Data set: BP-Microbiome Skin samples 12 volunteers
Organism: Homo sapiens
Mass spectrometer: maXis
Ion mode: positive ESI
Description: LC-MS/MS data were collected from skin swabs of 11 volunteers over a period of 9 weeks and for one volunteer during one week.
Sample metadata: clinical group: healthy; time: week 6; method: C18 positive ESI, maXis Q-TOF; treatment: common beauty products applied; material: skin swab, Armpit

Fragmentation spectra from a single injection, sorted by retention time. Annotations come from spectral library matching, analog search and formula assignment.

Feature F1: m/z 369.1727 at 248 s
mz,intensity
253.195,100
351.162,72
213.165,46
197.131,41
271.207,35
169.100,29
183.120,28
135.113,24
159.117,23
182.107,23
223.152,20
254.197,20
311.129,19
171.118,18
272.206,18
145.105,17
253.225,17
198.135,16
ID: Formula C19H28O5S, ion [M+H]+. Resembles dehydroepiandrosterone sulfate (CC12CCC3C(CC=C4CC(OS(=O)(=O)O)CCC43C)C1CCC2=O) but not peak for peak; possibly an isomer.
Peak assignments: 351.162 C19H27O4S+ (H2O lost); 311.129 C16H23O4S+ (C3H6O lost); 271.207 C19H27O+ (H2O4S lost); 213.165 C16H21+; 197.131 C15H17+; 183.120 C11H19S+; 171.118 C13H15+; 169.100 C13H13+; 159.117 C12H15+; 145.105 C8H17S+

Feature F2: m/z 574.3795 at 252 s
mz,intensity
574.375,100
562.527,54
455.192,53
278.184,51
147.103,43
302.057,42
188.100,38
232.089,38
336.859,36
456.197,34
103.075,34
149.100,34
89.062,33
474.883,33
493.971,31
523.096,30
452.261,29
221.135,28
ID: Unknown.

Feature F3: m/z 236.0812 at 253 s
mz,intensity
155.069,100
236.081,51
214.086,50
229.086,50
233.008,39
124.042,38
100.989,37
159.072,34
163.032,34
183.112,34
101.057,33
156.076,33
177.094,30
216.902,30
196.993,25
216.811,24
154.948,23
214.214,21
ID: Unknown.

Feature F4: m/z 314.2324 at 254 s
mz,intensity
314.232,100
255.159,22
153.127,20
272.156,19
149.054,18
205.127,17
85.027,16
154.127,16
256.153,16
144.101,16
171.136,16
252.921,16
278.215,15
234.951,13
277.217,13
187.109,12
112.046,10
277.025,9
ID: Fragments are those of a acylcarnitine. Mass fits CAR 10:1, C17H31NO4, as [M+H]+. Double-bond position and branching are not determined.
Peak assignments: 314.232 precursor; 256.153 C13H22NO4+ (C4H10 lost); 255.159 C14H23O4+ (C3H9N lost); 171.136 C10H19O2+; 153.127 C10H17O+; 144.101 C7H14NO2+; 85.027 C4H5O2+

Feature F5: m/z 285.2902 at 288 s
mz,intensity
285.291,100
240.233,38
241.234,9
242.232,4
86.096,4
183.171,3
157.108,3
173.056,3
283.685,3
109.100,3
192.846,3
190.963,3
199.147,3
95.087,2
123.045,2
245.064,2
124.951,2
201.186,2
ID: Likely formula C17H36N2O ([M+H]+, ion C17H37N2O+).
Ranked candidates for C17H36N2O [M+H]+: N-[3-(Dimethylamino)propyl]dodecanamide, CCCCCCCCCCCC(=O)NCCCN(C)C 0.29; N-[3-(ethylamino)propyl]dodecanamide, CCCCCCCCCCCC(=O)NCCCNCC 0.04; N-[2-(dimethylamino)ethyl]tridecanamide, CCCCCCCCCCCCC(=O)NCCN(C)C 0.03; other 0.64
Peak assignments: 285.291 precursor; 240.233 C15H30NO+ (C2H7N lost); 109.100 C8H13+; 95.087 C7H11+; 86.096 C5H12N+

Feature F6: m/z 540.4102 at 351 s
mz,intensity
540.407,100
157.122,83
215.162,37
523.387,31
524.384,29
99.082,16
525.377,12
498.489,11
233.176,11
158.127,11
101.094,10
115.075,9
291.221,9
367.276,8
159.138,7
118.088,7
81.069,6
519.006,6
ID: The ion is C27H58NO9+.
Peak assignments: 540.407 precursor; 524.384 C26H54NO9+ (CH4 lost); 523.387 C27H55O9+ (NH3 lost); 233.176 C12H25O4+; 159.138 C9H19O2+; 157.122 C9H17O2+; 115.075 C6H11O2+; 99.082 C6H11O+; 81.069 C6H9+

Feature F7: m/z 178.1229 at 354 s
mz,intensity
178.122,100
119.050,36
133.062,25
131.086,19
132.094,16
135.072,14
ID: The ion is C11H16NO+.
Peak assignments: 178.122 precursor; 131.086 C10H11+ (CH5NO lost); 119.050 C8H7O+ (C3H9N lost)

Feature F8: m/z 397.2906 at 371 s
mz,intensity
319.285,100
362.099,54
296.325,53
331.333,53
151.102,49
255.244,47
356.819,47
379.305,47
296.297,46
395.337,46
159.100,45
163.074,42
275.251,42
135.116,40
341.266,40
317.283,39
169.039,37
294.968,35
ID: No annotation.

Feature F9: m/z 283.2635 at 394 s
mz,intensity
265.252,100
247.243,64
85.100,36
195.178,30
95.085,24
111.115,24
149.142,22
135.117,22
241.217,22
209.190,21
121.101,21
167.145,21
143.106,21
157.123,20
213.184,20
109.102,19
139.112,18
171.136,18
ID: The ion is C18H35O2+.
Peak assignments: 265.252 C18H33O+ (H2O lost); 247.243 C18H31+ (2 H2O lost); 241.217 C15H29O2+ (C3H6 lost); 213.184 C13H25O2+ (C5H10 lost); 209.190 C14H25O+ (C4H10O lost); 171.136 C10H19O2+; 157.123 C9H17O2+; 143.106 C8H15O2+; 139.112 C9H15O+; 135.117 C10H15+; 121.101 C9H13+; 111.115 C8H15+; 109.102 C8H13+; 95.085 C7H11+; 85.100 C6H13+

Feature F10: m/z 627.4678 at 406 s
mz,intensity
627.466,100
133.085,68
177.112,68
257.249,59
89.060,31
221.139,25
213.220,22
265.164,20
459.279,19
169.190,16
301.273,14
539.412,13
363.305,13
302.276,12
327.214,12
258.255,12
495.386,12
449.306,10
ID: Likely formula C32H66O11 ([M+H]+, ion C32H67O11+).
Ranked candidates for C32H66O11 [M+H]+: CCCCCCCCCCCCOCCOCCOCCOCCOCCOCCOCCOCCOCCOCCO 0.46; other 0.54
Peak assignments: 627.466 precursor; 539.412 C28H59O9+ (C4H8O2 lost); 495.386 C26H55O8+; 459.279 C20H43O11+; 327.214 C18H31O5+; 301.273 C18H37O3+; 265.164 C12H25O6+; 257.249 C16H33O2+; 221.139 C10H21O5+; 213.220 C14H29O+; 177.112 C8H17O4+; 133.085 C6H13O3+; 89.060 C4H9O2+

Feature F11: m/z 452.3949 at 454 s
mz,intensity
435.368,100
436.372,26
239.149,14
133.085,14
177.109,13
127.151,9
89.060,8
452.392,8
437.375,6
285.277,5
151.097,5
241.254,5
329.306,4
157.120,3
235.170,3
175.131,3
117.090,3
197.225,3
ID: Likely formula C24H50O6 ([M+NH4]+, ion C24H54NO6+).
Ranked candidates for C24H50O6 [M+NH4]+: CCCCCCCCCCCCCCOCCOCCOCCOCCOCCO 0.52; other 0.48
Peak assignments: 452.392 precursor; 435.368 C24H51O6+ (NH3 lost); 241.254 C16H33O+; 239.149 C10H23O6+; 151.097 C6H15O4+
